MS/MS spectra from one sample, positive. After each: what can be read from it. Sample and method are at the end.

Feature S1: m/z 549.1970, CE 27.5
85.0291 43 C4H5O2+
122.0365 54
137.0597 999 C8H9O2+
165.0910 40 C10H13O2+
167.0704 93 C9H11O3+
181.0495 139 C9H9O4+
207.1377 60 C13H19O2+
225.1486 50 C13H21O3+
357.1332 132 C20H21O6+
387.1442 78 C21H23O7+
549.1960 560 C27H33O12+ (precursor)
Assignment: Composition C27H33O12+; not identified further. Estimated probability 1.00.

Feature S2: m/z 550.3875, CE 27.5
60.0816 56 C3H10N+
86.0970 296 C5H12N+
125.0000 197 C2H6O4P+
184.0734 999 C5H15NO4P+
Assignment: [M+H]+ of LPC 20:1, C28H56NO7P (rule-based lipid annotation).

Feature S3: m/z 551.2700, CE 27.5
69.0343 117 C4H5O+
81.0706 149 C6H9+
83.0498 76 C5H7O+
85.0290 603 C4H5O2+
93.0704 111 C7H9+
95.0497 227 C6H7O+
95.0859 82 C7H11+
97.0289 136 C5H5O2+
97.0653 262 C6H9O+
105.0703 213 C8H9+
107.0859 175 C8H11+
109.0652 455 C7H9O+
109.1016 119 C8H13+
115.0757 117 C6H11O2+
119.0860 128 C9H11+
121.1013 228 C9H13+
127.0392 134 C6H7O3+
131.0856 113 C10H11+
133.1012 519 C10H13+
145.0495 191 C6H9O4+
147.1168 339 C11H15+
153.0911 175 C9H13O2+
163.0598 89 C6H11O5+
163.1482 81 C12H19+
173.1326 271 C13H17+
191.1430 370 C13H19O+
209.1536 999 C13H21O2+
227.1641 865 C13H23O3+
Assignment: Composition C25H43O13+; not identified further. Estimated probability 1.00.

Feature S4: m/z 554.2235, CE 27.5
85.0290 107 C4H5O2+
97.0288 45 C5H5O2+
129.0699 116 C10H9+
137.0597 46 C8H9O2+
157.0648 64 C11H9O+
174.0675 231 C11H10O2+•
175.0753 119 C11H11O2+
179.0704 79
187.0753 176 C12H11O2+
189.0909 282 C12H13O2+
205.0498 45 C11H9O4+
215.0700 131 C13H11O3+
233.0807 999 C13H13O4+
251.0914 154
Assignment: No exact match. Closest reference: Isolariciresinol 9'-O-glucoside, COc1cc(C2c3cc(O)c(OC)cc3CC(CO)C2COC2OC(CO)C(O)C(O)C2O)ccc1O ([M+NH4]+ 540.2439), shifted by +13.9793 (+O -H2). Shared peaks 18, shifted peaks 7. Formula C26H32O12, [M+NH4]+. The formula is firmer than the structure.

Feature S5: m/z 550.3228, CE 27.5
55.0551 193 C4H7+
67.0549 381 C5H7+
69.0343 243 C4H5O+
69.0707 255 C5H9+
79.0549 248 C6H7+
81.0705 693 C6H9+
85.0291 248 C4H5O2+
87.0447 131 C4H7O2+
91.0548 387 C7H7+
93.0704 999 C7H9+
95.0860 707 C7H11+
97.0288 206 C5H5O2+
105.0703 803 C8H9+
107.0859 615 C8H11+
109.1015 883 C8H13+
111.0806 183
115.0390 284 C5H7O3+
119.0857 577 C9H11+
121.1013 376 C9H13+
123.1170 133 C9H15+
133.0496 321 C5H9O4+
133.1012 312 C10H13+
135.1169 632 C10H15+
147.1168 808 C11H15+
161.1323 228 C12H17+
175.1482 119 C13H19+
203.1794 812 C15H23+
221.1902 169 C15H25O+
Assignment: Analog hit: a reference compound | CC(O)C=CC1C(C)CC(OC2OC(COC3OCC(O)(CO)C3O)C(O)C(O)C2O)CC1(C)C | [M+NH4]+ | delta +26.0157 | +C2H2. 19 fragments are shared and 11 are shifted. Formula C26H44O11, [M+NH4]+. Treat the relationship as a lead only.

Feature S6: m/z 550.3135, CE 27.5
60.0816 64 C3H10N+
86.0970 308 C5H12N+
104.1074 41 C5H14NO+
125.0000 218 C2H6O4P+
184.0733 999 C5H15NO4P+
Assignment: Composition C26H49NO9P+; not identified further. Estimated probability 0.93.

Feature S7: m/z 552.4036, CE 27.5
60.0816 55 C3H10N+
86.0971 261 C5H12N+
125.0000 188 C2H6O4P+
184.0734 999 C5H15NO4P+
552.4046 43 C28H59NO7P+ (precursor)
Assignment: Level 3: LPC 20:0 | C28H58NO7P | [M+H]+.

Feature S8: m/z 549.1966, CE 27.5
85.0290 50 C4H5O2+
103.0547 40 C8H7+
122.0364 60
131.0494 46 C9H7O+
137.0598 999 C8H9O2+
151.0391 139 C8H7O3+
163.0754 47 C10H11O2+
167.0705 121 C9H11O3+
173.0598 51 C11H9O2+
181.0495 167 C9H9O4+
191.0703 174 C11H11O3+
357.1332 123 C20H21O6+
387.1440 98 C21H23O7+
549.1959 500 C27H33O12+ (precursor)
Assignment: Composition C27H33O12+; not identified further. Likely class: Lignan glycosides. Estimated probability 1.00.

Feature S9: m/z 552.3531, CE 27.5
55.0551 185 C4H7+
67.0550 146 C5H7+
79.0549 208 C6H7+
81.0706 366 C6H9+
83.0498 69 C5H7O+
83.0862 98 C6H11+
91.0547 116 C7H7+
93.0704 128 C7H9+
95.0497 115 C6H7O+
95.0862 58 C7H11+
97.1017 137 C7H13+
105.0704 86 C8H9+
107.0859 106 C8H11+
111.0444 59 C6H7O2+
117.0703 86 C9H9+
119.0856 141 C9H11+
121.0649 60 C8H9O+
121.1014 63 C9H13+
123.0806 66 C8H11O+
125.0964 107 C8H13O+
131.0856 69 C10H11+
145.1011 98 C11H13+
147.0805 98 C10H11O+
163.1117 86 C11H15O+
189.1120 88 C9H17O4+
227.1269 56
273.1846 214 C18H25O2+
291.1953 999 C18H27O3+
Assignment: Likely formula C30H46O8 ([M+NH4]+, ion C30H50NO8+). Estimated probability 0.95.

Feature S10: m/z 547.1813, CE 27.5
67.0186 79 C4H3O+
97.0653 105 C6H9O+
123.0443 50 C7H7O2+
135.0440 41 C8H7O2+
153.0182 958 C7H5O4+
163.0389 192 C9H7O3+
166.0261 53
171.0288 332 C7H7O5+
173.0598 42 C11H9O2+
179.0338 123 C9H7O4+
215.1066 76 C14H15O2+
241.0858 57 C15H13O3+
259.0964 42 C15H15O4+
287.0536 42
325.0706 40 C18H13O6+
367.1174 441 C21H19O6+
385.1278 999 C21H21O7+
Assignment: Likely formula C27H30O12 ([M+H]+, ion C27H31O12+). Estimated probability 0.84.

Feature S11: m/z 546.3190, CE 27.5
55.0550 42 C4H7+
57.0343 40 C3H5O+
67.0549 60 C5H7+
69.0707 76 C5H9+
71.0863 44 C5H11+
79.0548 43 C6H7+
81.0705 122 C6H9+
93.0704 53 C7H9+
95.0860 99 C7H11+
105.0701 62 C8H9+
107.0859 75 C8H11+
109.0651 53 C7H9O+
119.0857 95 C9H11+
121.1012 47 C9H13+
123.0806 169 C8H11O+
133.1011 79 C10H13+
135.0804 80 C9H11O+
147.1166 47 C11H15+
175.1481 61 C13H19+
179.1429 217 C12H19O+
289.2163 54 C19H29O2+
331.2628 126
349.2737 61 C22H37O3+
387.2896 53 C25H39O3+
405.2996 999 C25H41O4+
503.2763 54 C25H44O8P+ (loss of C2H5N)
Assignment: Composition C27H49NO8P+; not identified further. Estimated probability 0.96.

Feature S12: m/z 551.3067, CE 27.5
69.0343 279 C4H5O+
69.0707 117 C5H9+
71.0499 202 C4H7O+
79.0549 192 C6H7+
81.0706 890 C6H9+
85.0291 254 C4H5O2+
87.0447 160 C4H7O2+
93.0704 304 C7H9+
95.0861 265 C7H11+
97.0288 261 C5H5O2+
105.0703 276 C8H9+
107.0859 502 C8H11+
109.1015 314 C8H13+
115.0393 295 C5H7O3+
119.0857 429 C9H11+
121.1013 126 C9H13+
123.1170 201 C9H15+
125.0964 118 C8H13O+
127.1120 217 C8H15O+
133.0498 299 C5H9O4+
133.1012 325 C10H13+
135.1169 999 C10H15+
143.1068 457 C8H15O2+
147.1169 231 C11H15+
161.1325 165 C12H17+
163.0391 119 C9H7O3+
203.1795 621 C15H23+
221.1899 858 C15H25O+
Assignment: Composition C26H47O12+; not identified further. Estimated probability 0.99.

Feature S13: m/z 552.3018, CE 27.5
55.0551 78 C4H7+
69.0342 41 C4H5O+
69.0707 115 C5H9+
71.0499 74 C4H7O+
81.0706 74 C6H9+
83.0863 47 C6H11+
85.0291 77 C4H5O2+
91.0548 118 C7H7+
93.0704 49 C7H9+
95.0861 98 C7H11+
105.0703 236 C8H9+
107.0860 155 C8H11+
117.0701 47 C9H9+
119.0858 977 C9H11+
121.1013 64 C9H13+
133.1013 268 C10H13+
145.0499 44 C6H9O4+
175.1483 999 C13H19+
215.0915 57 C10H15O5+
233.1024 52 C10H17O6+
Assignment: Likely formula C25H42O12 ([M+NH4]+, ion C25H46NO12+). Estimated probability 0.99.
Possible structures for C25H42O12 [M+NH4]+ (probability): 0.17 CC1=C(C=CC(C)OC2OC(CO)C(O)C(O)C2O)C(C)(C)CC(OC2OC(CO)C(O)C(O)C2O)C1; 0.09 3-hydroxy-beta-ionol 3-[glucosyl-(1->6)-glucoside], CC1=C(C=CC(C)O)C(C)(C)CC(OC2OC(COC3OC(CO)C(O)C(O)C3O)C(O)C(O)C2O)C1; 0.74 other

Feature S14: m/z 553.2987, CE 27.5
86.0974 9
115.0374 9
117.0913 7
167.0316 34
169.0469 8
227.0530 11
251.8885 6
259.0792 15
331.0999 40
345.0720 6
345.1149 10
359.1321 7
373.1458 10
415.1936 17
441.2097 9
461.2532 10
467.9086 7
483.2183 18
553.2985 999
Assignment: Unknown.

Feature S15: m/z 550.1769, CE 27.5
85.0291 157 C4H5O2+
97.0291 45 C5H5O2+
135.0440 94 C8H7O2+
139.0392 49 C7H7O3+
145.0283 75 C9H5O2+
147.0439 55 C9H7O2+
153.0546 999 C8H9O3+
163.0390 980 C9H7O3+
177.0186 43 C9H5O4+
181.0496 48 C9H9O4+
195.0652 555 C10H11O4+
203.0338 486 C11H7O4+
205.0494 54 C11H9O4+
215.0342 66 C12H7O4+
231.0287 72 C12H7O5+
233.0437 52
261.0394 79 C13H9O6+
279.0498 144 C13H11O7+
291.0498 144 C14H11O7+
321.0606 103
339.0709 721 C15H15O9+
371.0968 90
Assignment: Composition C22H32NO15+; not identified further. Estimated probability 0.99.

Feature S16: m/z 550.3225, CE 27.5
55.0550 94 C4H7+
57.0344 230 C3H5O+
67.0550 260 C5H7+
69.0343 465 C4H5O+
73.0291 270
79.0549 166 C6H7+
81.0705 493 C6H9+
85.0290 500 C4H5O2+
87.0447 283 C4H7O2+
91.0548 192 C7H7+
93.0704 332 C7H9+
95.0861 567 C7H11+
97.0288 468 C5H5O2+
105.0703 641 C8H9+
107.0859 550 C8H11+
109.1015 455 C8H13+
115.0393 504 C5H7O3+
119.0857 456 C9H11+
121.1013 203 C9H13+
123.1170 125 C9H15+
133.0497 452 C5H9O4+
133.1012 281 C10H13+
135.1170 138 C10H15+
147.1168 486 C11H15+
161.1325 172 C12H17+
175.1482 94 C13H19+
203.1794 999 C15H23+
221.1904 99 C15H25O+
Assignment: Level 3: related to the [M+NH4]+ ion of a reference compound, CC(O)C=CC1C(C)CC(OC2OC(COC3OCC(O)(CO)C3O)C(O)C(O)C2O)CC1(C)C, with +C2H2 (+26.0157 Da). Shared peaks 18, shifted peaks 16. Ion C26H48NO11+, neutral C26H44O11. Reads as C2H2 more (two carbons and a double bond). The formula is firmer than the structure.

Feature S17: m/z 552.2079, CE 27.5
69.0343 163 C4H5O+
79.0550 128 C6H7+
85.0291 173 C4H5O2+
91.0548 999 C7H7+
93.0704 66 C7H9+
97.0289 118 C5H5O2+
100.1125 67 C6H14N+
103.0547 261 C8H7+
105.0703 81 C8H9+
107.0496 138 C7H7O+
120.0810 73 C8H10N+
121.0651 62 C8H9O+
131.0492 131 C9H7O+
136.0755 68 C8H10NO+
149.0603 70 C9H9O2+
163.0389 99 C9H7O3+
181.0497 112 C9H9O4+
189.0548 64 C11H9O3+
270.1129 71 C16H16NO3+
312.1226 95
342.1335 78 C19H20NO5+
344.1491 175 C19H22NO5+
358.1286 79 C19H20NO6+
372.1443 296 C20H22NO6+
390.1546 519 C20H24NO7+
506.2029 178 C25H32NO10+ (loss of CH2O2)
534.1959 111
552.2078 543 C26H34NO12+ (precursor)
Assignment: Composition C26H34NO12+; not identified further. Estimated probability 0.99.

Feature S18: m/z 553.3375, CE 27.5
81.0705 56 C6H9+
85.0290 61 C4H5O2+
91.0548 49 C7H7+
93.0706 61 C7H9+
95.0860 86 C7H11+
105.0704 76 C8H9+
107.0860 125 C8H11+
119.0855 98 C9H11+
121.0652 53 C8H9O+
121.1013 82 C9H13+
123.0809 53 C8H11O+
127.0391 116 C6H7O3+
131.0856 51 C10H11+
133.1011 161 C10H13+
137.0959 61 C9H13O+
145.1011 184 C11H13+
147.0802 76 C10H11O+
159.1170 69 C12H15+
187.1480 197 C14H19+
197.0807 125 C10H13O4+
215.1432 404 C15H19O+
217.1591 81 C15H21O+
233.1536 468 C15H21O2+
251.1640 95 C15H23O3+
337.2521 50
355.2620 65
373.2737 744 C24H37O3+
391.2841 999 C24H39O4+
Assignment: Composition C30H49O9+; not identified further. Estimated probability 0.99.

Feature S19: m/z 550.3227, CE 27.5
55.0551 93 C4H7+
67.0550 322 C5H7+
69.0342 255 C4H5O+
69.0706 169 C5H9+
79.0548 135 C6H7+
81.0705 455 C6H9+
85.0290 221 C4H5O2+
87.0446 165 C4H7O2+
91.0547 197 C7H7+
93.0704 586 C7H9+
95.0496 75 C6H7O+
95.0860 523 C7H11+
97.0288 211 C5H5O2+
105.0703 466 C8H9+
107.0859 486 C8H11+
109.1015 999 C8H13+
115.0393 261 C5H7O3+
119.0858 393 C9H11+
121.1013 262 C9H13+
123.1170 105 C9H15+
133.0496 293 C5H9O4+
133.1012 233 C10H13+
135.1169 437 C10H15+
137.0595 83 C8H9O2+
147.1167 515 C11H15+
161.1325 130 C12H17+
184.0733 287 C9H12O4+•
203.1794 737 C15H23+
Assignment: Composition C26H48NO11+; not identified further. Estimated probability 1.00.

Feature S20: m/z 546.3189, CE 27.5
55.0551 55 C4H7+
57.0344 45 C3H5O+
67.0550 62 C5H7+
69.0708 64 C5H9+
71.0862 44 C5H11+
79.0548 49 C6H7+
81.0705 102 C6H9+
91.0547 44 C7H7+
93.0705 62 C7H9+
95.0860 99 C7H11+
105.0704 74 C8H9+
107.0857 69 C8H11+
109.0652 60 C7H9O+
119.0857 89 C9H11+
123.0807 132 C8H11O+
133.1013 71 C10H13+
135.0807 74 C9H11O+
147.1168 54 C11H15+
175.1482 57 C13H19+
177.1273 42 C12H17O+
179.1430 219 C12H19O+
289.2162 57 C19H29O2+
331.2633 122 C22H35O2+
349.2749 57 C22H37O3+
387.2903 51 C25H39O3+
405.2999 999 C25H41O4+
503.2771 40 C25H44O8P+ (loss of C2H5N)
Assignment: Composition C27H49NO8P+; not identified further. Estimated probability 0.96.

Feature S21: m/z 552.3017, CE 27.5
55.0551 86 C4H7+
69.0344 63 C4H5O+
69.0707 122 C5H9+
71.0499 88 C4H7O+
81.0706 102 C6H9+
83.0863 63 C6H11+
85.0291 119 C4H5O2+
91.0549 141 C7H7+
93.0703 57 C7H9+
95.0862 106 C7H11+
97.0288 60 C5H5O2+
105.0703 229 C8H9+
107.0860 170 C8H11+
115.0394 45 C5H7O3+
117.0703 51 C9H9+
119.0858 965 C9H11+
121.1014 60 C9H13+
133.0495 41 C5H9O4+
133.1013 282 C10H13+
147.1168 56 C11H15+
175.1483 999 C13H19+
215.0921 54 C10H15O5+
223.1333 41 C13H19O3+
233.1022 43 C10H17O6+
Assignment: Likely formula C25H42O12 ([M+NH4]+, ion C25H46NO12+). Estimated probability 0.99.
Possible structures for C25H42O12 [M+NH4]+ (probability): 0.17 CC1=C(C=CC(C)OC2OC(CO)C(O)C(O)C2O)C(C)(C)CC(OC2OC(CO)C(O)C(O)C2O)C1; 0.09 3-hydroxy-beta-ionol 3-[glucosyl-(1->6)-glucoside], CC1=C(C=CC(C)O)C(C)(C)CC(OC2OC(COC3OC(CO)C(O)C(O)C3O)C(O)C(O)C2O)C1; 0.74 other

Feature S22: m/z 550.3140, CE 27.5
60.0816 61 C3H10N+
86.0970 333 C5H12N+
104.1074 41 C5H14NO+
125.0000 227 C2H6O4P+
184.0733 999 C5H15NO4P+
550.3126 43 C26H49NO9P+ (precursor)
Assignment: Composition C26H49NO9P+; not identified further. Likely class: Glycerophospholipids. Estimated probability 0.93.
